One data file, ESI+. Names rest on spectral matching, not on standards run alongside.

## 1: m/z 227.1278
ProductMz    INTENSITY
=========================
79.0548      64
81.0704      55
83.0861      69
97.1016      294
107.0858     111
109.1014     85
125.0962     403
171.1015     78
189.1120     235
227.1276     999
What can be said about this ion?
The ion is C12H19O4+. (p = 1.00). RT 157 s.
Assigned peaks: 79.0548 C6H7+ | 81.0704 C6H9+ | 83.0861 C6H11+ | 97.1016 C7H13+ | 107.0858 C8H11+ | 109.1014 C8H13+ | 171.1015 C9H15O3+ (loss of C3H4O) | 189.1120 C9H17O4+ (loss of C3H2) | 227.1276 C12H19O4+ precursor

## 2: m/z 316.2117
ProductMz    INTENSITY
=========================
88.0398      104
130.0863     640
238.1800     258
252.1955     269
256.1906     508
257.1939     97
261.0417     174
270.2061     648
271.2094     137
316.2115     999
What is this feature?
The ion is C16H30NO5+. (p = 1.00). RT 157 s.
Assigned peaks: 88.0398 C3H6NO2+ | 130.0863 C6H12NO2+ | 238.1800 C14H24NO2+ (loss of C2H6O3) | 252.1955 C15H26NO2+ (loss of CH2O2 + H2O) | 256.1906 C14H26NO3+ (loss of C2H4O2) | 270.2061 C15H28NO3+ (loss of CH2O2) | 316.2115 C16H30NO5+ precursor

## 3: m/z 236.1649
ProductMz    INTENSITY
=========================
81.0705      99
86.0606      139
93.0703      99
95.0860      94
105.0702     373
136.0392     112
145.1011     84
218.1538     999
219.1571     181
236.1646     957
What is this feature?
The ion is C14H22NO2+. (p = 0.99). RT 158 s.
Assigned peaks: 81.0705 C6H9+ | 86.0606 C4H8NO+ | 93.0703 C7H9+ | 95.0860 C7H11+ | 105.0702 C8H9+ | 136.0392 C7H6NO2+ | 145.1011 C11H13+ (loss of C3H9NO2) | 218.1538 C14H20NO+ (loss of H2O) | 236.1646 C14H22NO2+ precursor

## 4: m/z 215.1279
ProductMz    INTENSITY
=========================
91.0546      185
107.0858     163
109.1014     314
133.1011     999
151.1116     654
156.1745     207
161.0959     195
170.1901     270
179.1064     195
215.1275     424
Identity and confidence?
The ion is C11H19O4+. (p = 1.00). RT 160 s.
Assigned peaks: 91.0546 C7H7+ | 107.0858 C8H11+ | 109.1014 C8H13+ | 151.1116 C10H15O+ (loss of CH2O2 + H2O) | 161.0959 C11H13O+ (loss of 3 H2O) | 179.1064 C11H15O2+ (loss of 2 H2O) | 215.1275 C11H19O4+ precursor

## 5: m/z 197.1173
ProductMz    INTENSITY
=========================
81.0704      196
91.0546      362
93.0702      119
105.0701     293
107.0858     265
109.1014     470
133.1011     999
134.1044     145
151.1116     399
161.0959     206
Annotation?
The ion is C11H17O3+. (p = 1.00). RT 160 s.
Assigned peaks: 81.0704 C6H9+ | 91.0546 C7H7+ | 93.0702 C7H9+ | 105.0701 C8H9+ (loss of C3H8O3) | 107.0858 C8H11+ (loss of C3H6O3) | 109.1014 C8H13+ (loss of C3H4O3) | 151.1116 C10H15O+ (loss of CH2O2) | 161.0959 C11H13O+ (loss of 2 H2O)

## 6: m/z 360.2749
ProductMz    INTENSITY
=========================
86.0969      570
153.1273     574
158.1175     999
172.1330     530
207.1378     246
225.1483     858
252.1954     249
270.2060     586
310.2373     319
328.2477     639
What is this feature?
Best ion formula, uncertain: C19H38NO5+. (p = 0.53). RT 161 s.
Assigned peaks: 86.0969 C5H12N+ | 153.1273 C10H17O+ | 158.1175 C8H16NO2+ | 172.1330 C9H18NO2+ | 270.2060 C15H28NO3+ (loss of C4H10O2) | 310.2373 C18H32NO3+ (loss of CH6O2) | 328.2477 C18H34NO4+ (loss of CH4O)

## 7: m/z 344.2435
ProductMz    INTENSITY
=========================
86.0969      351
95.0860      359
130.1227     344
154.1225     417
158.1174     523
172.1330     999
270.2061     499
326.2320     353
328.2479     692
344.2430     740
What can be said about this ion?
Best ion formula, uncertain: C18H34NO5+. (p = 0.63). RT 162 s.
Assigned peaks: 86.0969 C5H12N+ | 95.0860 C7H11+ | 130.1227 C7H16NO+ | 154.1225 C9H16NO+ | 158.1174 C8H16NO2+ | 172.1330 C9H18NO2+ | 270.2061 C15H28NO3+ (loss of C3H6O2) | 326.2320 C18H32NO4+ (loss of H2O) | 344.2430 C18H34NO5+ precursor

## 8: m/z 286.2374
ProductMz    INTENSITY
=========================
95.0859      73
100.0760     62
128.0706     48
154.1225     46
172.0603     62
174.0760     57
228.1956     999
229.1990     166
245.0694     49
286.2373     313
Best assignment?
C16H32NO3+; most likely C16H31NO3 as [M+H]+. No structure assigned. (p = 0.90). RT 163 s.
Assigned peaks: 95.0859 C7H11+ | 100.0760 C5H10NO+ | 128.0706 C6H10NO2+ | 154.1225 C9H16NO+ | 228.1956 C13H26NO2+ (loss of C3H6O) | 286.2373 C16H32NO3+ precursor

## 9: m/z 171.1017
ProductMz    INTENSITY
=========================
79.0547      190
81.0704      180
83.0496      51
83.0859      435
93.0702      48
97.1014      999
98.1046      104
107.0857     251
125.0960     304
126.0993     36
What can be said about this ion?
The ion is C9H15O3+. (p = 1.00). RT 163 s.
Assigned peaks: 79.0547 C6H7+ (loss of C3H8O3) | 81.0704 C6H9+ (loss of C3H6O3) | 83.0496 C5H7O+ (loss of C4H8O2) | 83.0859 C6H11+ (loss of C3H4O3) | 93.0702 C7H9+ (loss of C2H6O3) | 97.1014 C7H13+ (loss of C2H2O3) | 107.0857 C8H11+ (loss of CH2O2 + H2O)

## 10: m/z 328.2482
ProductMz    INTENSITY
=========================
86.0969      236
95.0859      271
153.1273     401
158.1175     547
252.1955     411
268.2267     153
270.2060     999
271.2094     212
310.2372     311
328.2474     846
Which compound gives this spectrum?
The ion is C18H34NO4+. (p = 0.99). RT 164 s.
Assigned peaks: 86.0969 C5H12N+ | 95.0859 C7H11+ | 153.1273 C10H17O+ | 158.1175 C8H16NO2+ | 252.1955 C15H26NO2+ (loss of C3H8O2) | 268.2267 C16H30NO2+ (loss of C2H4O2) | 270.2060 C15H28NO3+ (loss of C3H6O) | 310.2372 C18H32NO3+ (loss of H2O) | 328.2474 C18H34NO4+ precursor

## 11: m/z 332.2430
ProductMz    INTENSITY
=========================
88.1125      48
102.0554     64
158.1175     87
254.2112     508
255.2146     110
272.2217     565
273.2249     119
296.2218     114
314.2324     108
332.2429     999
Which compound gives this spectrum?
C17H34NO5+; most likely C17H33NO5 as [M+H]+. No structure assigned. (p = 0.99). RT 166 s.
Assigned peaks: 88.1125 C5H14N+ | 102.0554 C4H8NO2+ | 158.1175 C8H16NO2+ | 254.2112 C15H28NO2+ (loss of C2H6O3) | 272.2217 C15H30NO3+ (loss of C2H4O2) | 296.2218 C17H30NO3+ (loss of 2 H2O) | 314.2324 C17H32NO4+ (loss of H2O) | 332.2429 C17H34NO5+ precursor

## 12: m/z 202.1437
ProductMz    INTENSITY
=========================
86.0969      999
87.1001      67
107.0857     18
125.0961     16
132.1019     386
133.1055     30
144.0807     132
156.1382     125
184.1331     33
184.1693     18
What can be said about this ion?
The ion is C10H20NO3+. Class: Carboxylic acids and derivatives. (p = 1.00). RT 167 s.
Assigned peaks: 86.0969 C5H12N+ | 132.1019 C6H14NO2+ (loss of C4H6O) | 156.1382 C9H18NO+ (loss of CH2O2)

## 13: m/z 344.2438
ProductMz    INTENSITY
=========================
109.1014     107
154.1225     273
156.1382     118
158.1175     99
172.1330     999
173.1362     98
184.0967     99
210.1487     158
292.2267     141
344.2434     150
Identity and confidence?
Best ion formula, uncertain: C18H34NO5+. (p = 0.83). RT 167 s.
Assigned peaks: 109.1014 C8H13+ | 154.1225 C9H16NO+ | 156.1382 C9H18NO+ | 158.1175 C8H16NO2+ | 172.1330 C9H18NO2+ | 184.0967 C9H14NO3+ | 210.1487 C12H20NO2+ | 344.2434 C18H34NO5+ precursor

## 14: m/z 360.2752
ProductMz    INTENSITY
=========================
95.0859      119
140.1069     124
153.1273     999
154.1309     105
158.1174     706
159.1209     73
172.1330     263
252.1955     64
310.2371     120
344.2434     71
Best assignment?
Best ion formula, uncertain: C19H38NO5+. (p = 0.53). RT 167 s.
Assigned peaks: 95.0859 C7H11+ | 140.1069 C8H14NO+ | 153.1273 C10H17O+ | 158.1174 C8H16NO2+ | 172.1330 C9H18NO2+ | 310.2371 C18H32NO3+ (loss of CH6O2) | 344.2434 C18H34NO5+ (loss of CH4)

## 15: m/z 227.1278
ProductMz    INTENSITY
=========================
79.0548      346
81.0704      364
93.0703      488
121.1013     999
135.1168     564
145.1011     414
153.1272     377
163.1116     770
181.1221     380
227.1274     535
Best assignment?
The ion is C12H19O4+. (p = 1.00). RT 168 s.
Assigned peaks: 79.0548 C6H7+ | 81.0704 C6H9+ | 93.0703 C7H9+ | 145.1011 C11H13+ (loss of CH6O4) | 153.1272 C10H17O+ (loss of C2H2O3) | 163.1116 C11H15O+ (loss of CH2O2 + H2O) | 181.1221 C11H17O2+ (loss of CH2O2) | 227.1274 C12H19O4+ precursor

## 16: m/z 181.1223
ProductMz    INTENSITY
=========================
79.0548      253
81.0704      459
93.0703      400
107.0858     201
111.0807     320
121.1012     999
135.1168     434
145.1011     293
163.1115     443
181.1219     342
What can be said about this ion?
The ion is C11H17O2+. (p = 1.00). RT 169 s.
Assigned peaks: 79.0548 C6H7+ | 81.0704 C6H9+ | 93.0703 C7H9+ (loss of C4H8O2) | 107.0858 C8H11+ (loss of C3H6O2) | 111.0807 C7H11O+ (loss of C4H6O) | 145.1011 C11H13+ (loss of 2 H2O) | 163.1115 C11H15O+ (loss of H2O) | 181.1219 C11H17O2+ precursor

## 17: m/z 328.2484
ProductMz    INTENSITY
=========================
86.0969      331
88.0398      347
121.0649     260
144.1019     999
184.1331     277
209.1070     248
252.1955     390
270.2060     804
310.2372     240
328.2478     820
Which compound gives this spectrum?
The ion is C18H34NO4+. (p = 0.99). RT 170 s.
Assigned peaks: 86.0969 C5H12N+ | 88.0398 C3H6NO2+ | 121.0649 C8H9O+ | 144.1019 C7H14NO2+ | 184.1331 C10H18NO2+ | 252.1955 C15H26NO2+ (loss of C3H8O2) | 270.2060 C15H28NO3+ (loss of C3H6O) | 310.2372 C18H32NO3+ (loss of H2O) | 328.2478 C18H34NO4+ precursor

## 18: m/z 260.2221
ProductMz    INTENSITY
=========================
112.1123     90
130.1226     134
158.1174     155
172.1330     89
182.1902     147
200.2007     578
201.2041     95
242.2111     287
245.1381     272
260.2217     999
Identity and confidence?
C14H30NO3+; most likely C14H29NO3 as [M+H]+. No structure assigned. (p = 0.95). RT 171 s.
Assigned peaks: 112.1123 C7H14N+ | 130.1226 C7H16NO+ | 158.1174 C8H16NO2+ | 172.1330 C9H18NO2+ (loss of C5H12O) | 182.1902 C12H24N+ (loss of C2H6O3) | 200.2007 C12H26NO+ (loss of C2H4O2) | 242.2111 C14H28NO2+ (loss of H2O) | 260.2217 C14H30NO3+ precursor

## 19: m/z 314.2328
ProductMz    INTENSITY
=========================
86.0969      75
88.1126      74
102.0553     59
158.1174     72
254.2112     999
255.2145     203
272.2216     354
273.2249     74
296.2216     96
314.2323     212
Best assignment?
The ion is C17H32NO4+. (p = 0.97). RT 171 s.
Assigned peaks: 86.0969 C5H12N+ | 88.1126 C5H14N+ | 102.0553 C4H8NO2+ | 158.1174 C8H16NO2+ | 254.2112 C15H28NO2+ (loss of C2H4O2) | 272.2216 C15H30NO3+ (loss of C2H2O) | 296.2216 C17H30NO3+ (loss of H2O) | 314.2323 C17H32NO4+ precursor

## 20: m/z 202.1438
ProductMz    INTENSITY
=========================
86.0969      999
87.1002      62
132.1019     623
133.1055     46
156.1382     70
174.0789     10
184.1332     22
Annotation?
The ion is C10H20NO3+. Class: Carboxylic acids and derivatives. (p = 1.00). RT 172 s.
Assigned peaks: 86.0969 C5H12N+ | 132.1019 C6H14NO2+ (loss of C4H6O) | 156.1382 C9H18NO+ (loss of CH2O2)

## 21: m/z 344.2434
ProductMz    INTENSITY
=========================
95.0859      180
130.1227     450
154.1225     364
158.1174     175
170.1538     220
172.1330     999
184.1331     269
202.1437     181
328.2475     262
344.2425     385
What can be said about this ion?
The ion is C18H34NO5+. (p = 0.98). RT 173 s.
Assigned peaks: 95.0859 C7H11+ | 130.1227 C7H16NO+ | 154.1225 C9H16NO+ | 158.1174 C8H16NO2+ | 170.1538 C10H20NO+ | 172.1330 C9H18NO2+ | 184.1331 C10H18NO2+ | 202.1437 C10H20NO3+ | 344.2425 C18H34NO5+ precursor

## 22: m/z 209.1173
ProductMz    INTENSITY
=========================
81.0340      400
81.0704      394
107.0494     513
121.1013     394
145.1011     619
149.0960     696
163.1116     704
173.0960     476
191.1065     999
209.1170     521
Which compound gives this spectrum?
The ion is C12H17O3+. (p = 1.00). RT 173 s.
Assigned peaks: 81.0340 C5H5O+ | 81.0704 C6H9+ | 107.0494 C7H7O+ | 145.1011 C11H13+ (loss of CH2O2 + H2O) | 149.0960 C10H13O+ (loss of C2H4O2) | 163.1116 C11H15O+ (loss of CH2O2) | 173.0960 C12H13O+ (loss of 2 H2O) | 191.1065 C12H15O2+ (loss of H2O) | 209.1170 C12H17O3+ precursor

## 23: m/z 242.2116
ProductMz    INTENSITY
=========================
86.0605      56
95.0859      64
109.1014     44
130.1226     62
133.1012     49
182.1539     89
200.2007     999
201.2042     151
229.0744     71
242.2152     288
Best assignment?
C14H28NO2+; most likely C14H27NO2 as [M+H]+. No structure assigned. (p = 0.92). RT 174 s.
Assigned peaks: 86.0605 C4H8NO+ | 95.0859 C7H11+ | 109.1014 C8H13+ | 130.1226 C7H16NO+ | 182.1539 C11H20NO+ (loss of C3H8O) | 200.2007 C12H26NO+ (loss of C2H2O)

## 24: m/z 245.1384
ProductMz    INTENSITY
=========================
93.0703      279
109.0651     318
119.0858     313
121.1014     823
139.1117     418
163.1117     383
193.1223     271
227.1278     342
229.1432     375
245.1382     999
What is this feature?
The ion is C12H21O5+. (p = 0.99). RT 174 s.
Assigned peaks: 93.0703 C7H9+ | 109.0651 C7H9O+ | 119.0858 C9H11+ | 139.1117 C9H15O+ | 163.1117 C11H15O+ (loss of CH6O4) | 227.1278 C12H19O4+ (loss of H2O) | 245.1382 C12H21O5+ precursor

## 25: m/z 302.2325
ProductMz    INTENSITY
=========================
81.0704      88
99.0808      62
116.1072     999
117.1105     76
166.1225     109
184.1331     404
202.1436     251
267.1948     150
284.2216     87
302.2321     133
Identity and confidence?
The ion is C16H32NO4+. (p = 0.99). RT 175 s.
Assigned peaks: 81.0704 C6H9+ | 99.0808 C6H11O+ | 116.1072 C6H14NO+ | 166.1225 C10H16NO+ | 184.1331 C10H18NO2+ | 202.1436 C10H20NO3+ | 284.2216 C16H30NO3+ (loss of H2O) | 302.2321 C16H32NO4+ precursor

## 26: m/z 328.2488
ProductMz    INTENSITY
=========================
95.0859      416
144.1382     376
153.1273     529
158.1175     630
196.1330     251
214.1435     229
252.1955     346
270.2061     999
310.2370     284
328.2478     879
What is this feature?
The ion is C18H34NO4+. (p = 0.99). RT 176 s.
Assigned peaks: 95.0859 C7H11+ | 144.1382 C8H18NO+ | 153.1273 C10H17O+ | 158.1175 C8H16NO2+ | 196.1330 C11H18NO2+ | 214.1435 C11H20NO3+ | 252.1955 C15H26NO2+ (loss of C3H8O2) | 270.2061 C15H28NO3+ (loss of C3H6O) | 310.2370 C18H32NO3+ (loss of H2O) | 328.2478 C18H34NO4+ precursor

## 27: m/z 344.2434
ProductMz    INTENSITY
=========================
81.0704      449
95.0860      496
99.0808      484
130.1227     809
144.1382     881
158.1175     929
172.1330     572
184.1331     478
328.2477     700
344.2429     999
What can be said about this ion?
Best ion formula, uncertain: C18H34NO5+. (p = 0.78). RT 178 s.
Assigned peaks: 81.0704 C6H9+ | 95.0860 C7H11+ | 99.0808 C6H11O+ | 130.1227 C7H16NO+ | 144.1382 C8H18NO+ | 158.1175 C8H16NO2+ | 172.1330 C9H18NO2+ | 184.1331 C10H18NO2+ | 344.2429 C18H34NO5+ precursor

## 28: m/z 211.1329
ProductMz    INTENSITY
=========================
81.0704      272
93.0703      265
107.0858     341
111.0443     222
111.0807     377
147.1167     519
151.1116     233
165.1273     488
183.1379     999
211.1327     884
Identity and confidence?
The ion is C12H19O3+. Possibly formed in the source. (p = 1.00). RT 178 s.
Assigned peaks: 81.0704 C6H9+ | 93.0703 C7H9+ | 107.0858 C8H11+ | 111.0443 C6H7O2+ | 111.0807 C7H11O+ | 147.1167 C11H15+ (loss of CH2O2 + H2O) | 151.1116 C10H15O+ (loss of C2H4O2) | 165.1273 C11H17O+ (loss of CH2O2) | 183.1379 C11H19O2+ (loss of CO) | 211.1327 C12H19O3+ precursor

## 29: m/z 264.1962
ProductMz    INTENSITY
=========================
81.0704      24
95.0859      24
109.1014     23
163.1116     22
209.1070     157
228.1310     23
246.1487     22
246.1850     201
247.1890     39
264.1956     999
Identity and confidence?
The ion is C16H26NO2+. (p = 0.96). RT 179 s.
Candidates for C16H25NO2 [M+H]+, with the chance of each: Fawcettimine, CC1CC2CC(=O)C3CCCN4CCCC23C4(O)C1, p=9% | Annofoline, CC1CC23C4CCCN2CCCC3C(CC4O)C1=O, p=9% | 6alpha-Hydroxylycopodine, CC1CC2C(O)C(=O)C3CCCN4CCCC2C34C1, p=5% | CC1CC2CC(=O)C3CCCN4CC(O)CC2C34C1, p=3% | not listed, p=74%
Assigned peaks: 81.0704 C6H9+ | 95.0859 C7H11+ | 109.1014 C8H13+ | 163.1116 C11H15O+ | 246.1850 C16H24NO+ (loss of H2O) | 264.1956 C16H26NO2+ precursor

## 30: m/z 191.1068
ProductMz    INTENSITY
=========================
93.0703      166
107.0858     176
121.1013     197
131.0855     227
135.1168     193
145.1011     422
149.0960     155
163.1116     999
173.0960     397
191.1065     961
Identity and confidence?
The ion is C12H15O2+. (p = 1.00). RT 179 s.
Assigned peaks: 93.0703 C7H9+ (loss of C5H6O2) | 107.0858 C8H11+ (loss of C4H4O2) | 131.0855 C10H11+ (loss of C2H4O2) | 145.1011 C11H13+ (loss of CH2O2) | 149.0960 C10H13O+ (loss of C2H2O) | 163.1116 C11H15O+ (loss of CO) | 173.0960 C12H13O+ (loss of H2O) | 191.1065 C12H15O2+ precursor

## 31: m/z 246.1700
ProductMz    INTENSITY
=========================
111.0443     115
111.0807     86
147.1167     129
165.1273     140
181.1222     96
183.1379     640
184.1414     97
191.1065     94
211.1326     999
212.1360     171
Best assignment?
C12H24NO4+; most likely C12H20O4 as [M+NH4]+. No structure assigned. (p = 0.95). RT 179 s.
Assigned peaks: 111.0443 C6H7O2+ | 111.0807 C7H11O+ | 147.1167 C11H15+ (loss of CH9NO4) | 165.1273 C11H17O+ (loss of CH7NO3) | 181.1222 C11H17O2+ (loss of CH7NO2) | 183.1379 C11H19O2+ (loss of CH5NO2) | 211.1326 C12H19O3+ (loss of H2O + NH3)

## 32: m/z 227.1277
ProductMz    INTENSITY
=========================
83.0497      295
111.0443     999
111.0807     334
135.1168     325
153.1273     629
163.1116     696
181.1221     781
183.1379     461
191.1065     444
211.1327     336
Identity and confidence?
The ion is C12H19O4+. Possibly formed in the source. (p = 1.00). RT 180 s.
Assigned peaks: 83.0497 C5H7O+ | 111.0443 C6H7O2+ | 111.0807 C7H11O+ | 153.1273 C10H17O+ (loss of C2H2O3) | 163.1116 C11H15O+ (loss of CH2O2 + H2O) | 181.1221 C11H17O2+ (loss of CH2O2) | 183.1379 C11H19O2+ (loss of CO2) | 191.1065 C12H15O2+ (loss of 2 H2O)

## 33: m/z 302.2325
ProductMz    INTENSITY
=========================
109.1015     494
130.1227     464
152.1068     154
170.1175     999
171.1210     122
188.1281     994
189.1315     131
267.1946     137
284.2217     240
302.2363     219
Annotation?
C16H32NO4+; most likely C16H31NO4 as [M+H]+. No structure assigned. (p = 0.93). RT 180 s.
Assigned peaks: 109.1015 C8H13+ | 130.1227 C7H16NO+ | 152.1068 C9H14NO+ | 170.1175 C9H16NO2+ | 188.1281 C9H18NO3+ | 284.2217 C16H30NO3+ (loss of H2O) | 302.2363 C16H32NO4+ precursor

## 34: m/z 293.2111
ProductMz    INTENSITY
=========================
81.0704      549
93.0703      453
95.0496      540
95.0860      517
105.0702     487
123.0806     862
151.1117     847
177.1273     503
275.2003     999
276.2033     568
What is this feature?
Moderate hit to 8-[3-oxo-2-[(E)-pent-2-enyl]cyclopenten-1-yl]octanoic acid, O=C1CCC(CCCCCCCC(=O)O)=C1CC=CCC; C18H28O3 as [M+H]+. The formula is firmer than the structure. Class: Lipids and lipid-like molecules > Fatty Acyls. RT 181 s.
Assigned peaks: 81.0704 C6H9+ | 93.0703 C7H9+ | 95.0496 C6H7O+ | 95.0860 C7H11+ | 105.0702 C8H9+ | 123.0806 C8H11O+ | 177.1273 C12H17O+ | 275.2003 C18H27O2+ (loss of H2O)

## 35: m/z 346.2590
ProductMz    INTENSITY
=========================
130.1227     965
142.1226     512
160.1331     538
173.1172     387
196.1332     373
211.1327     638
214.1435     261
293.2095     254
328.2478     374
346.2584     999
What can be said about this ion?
C18H36NO5+; most likely C18H35NO5 as [M+H]+. No structure assigned. (p = 0.85). RT 183 s.
Assigned peaks: 130.1227 C7H16NO+ | 142.1226 C8H16NO+ | 160.1331 C8H18NO2+ | 173.1172 C9H17O3+ | 214.1435 C11H20NO3+ | 328.2478 C18H34NO4+ (loss of H2O) | 346.2584 C18H36NO5+ precursor

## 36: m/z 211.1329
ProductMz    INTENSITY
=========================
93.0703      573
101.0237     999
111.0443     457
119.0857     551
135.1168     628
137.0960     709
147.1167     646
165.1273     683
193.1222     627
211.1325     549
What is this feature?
The ion is C12H19O3+. (p = 1.00) May be an in-source fragment of scan 35. RT 184 s.
Assigned peaks: 93.0703 C7H9+ | 101.0237 C4H5O3+ | 111.0443 C6H7O2+ | 119.0857 C9H11+ (loss of C3H8O3) | 137.0960 C9H13O+ (loss of C3H6O2) | 147.1167 C11H15+ (loss of CH2O2 + H2O) | 165.1273 C11H17O+ (loss of CH2O2) | 193.1222 C12H17O2+ (loss of H2O) | 211.1325 C12H19O3+ precursor

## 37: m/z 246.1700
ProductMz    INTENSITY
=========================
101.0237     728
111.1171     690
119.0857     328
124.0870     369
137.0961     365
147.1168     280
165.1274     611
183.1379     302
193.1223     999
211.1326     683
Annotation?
C12H24NO4+; most likely C12H20O4 as [M+NH4]+. No structure assigned. (p = 0.97). RT 184 s.
Assigned peaks: 101.0237 C4H5O3+ | 111.1171 C8H15+ | 119.0857 C9H11+ | 137.0961 C9H13O+ | 147.1168 C11H15+ (loss of CH9NO4) | 165.1274 C11H17O+ (loss of CH7NO3) | 183.1379 C11H19O2+ (loss of CH5NO2) | 193.1223 C12H17O2+ (loss of 2 H2O + NH3) | 211.1326 C12H19O3+ (loss of H2O + NH3)

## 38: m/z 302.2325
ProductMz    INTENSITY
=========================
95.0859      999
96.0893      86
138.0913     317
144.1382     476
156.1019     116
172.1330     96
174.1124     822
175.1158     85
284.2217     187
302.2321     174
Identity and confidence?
C16H32NO4+; most likely C16H31NO4 as [M+H]+. No structure assigned. (p = 0.85). RT 186 s.
Assigned peaks: 95.0859 C7H11+ | 138.0913 C8H12NO+ | 144.1382 C8H18NO+ | 156.1019 C8H14NO2+ | 172.1330 C9H18NO2+ | 174.1124 C8H16NO3+ | 284.2217 C16H30NO3+ (loss of H2O) | 302.2321 C16H32NO4+ precursor

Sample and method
Source given for the study: Homo sapiens
Mass spectrometer: Q Exactive
Preparation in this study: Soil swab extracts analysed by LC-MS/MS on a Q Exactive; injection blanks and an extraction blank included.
Material: soil beneath corpse left hip
Treatment: corpse decomposition
Setting: pine forest
Health: post rupture
Time: 18 days since placement
Data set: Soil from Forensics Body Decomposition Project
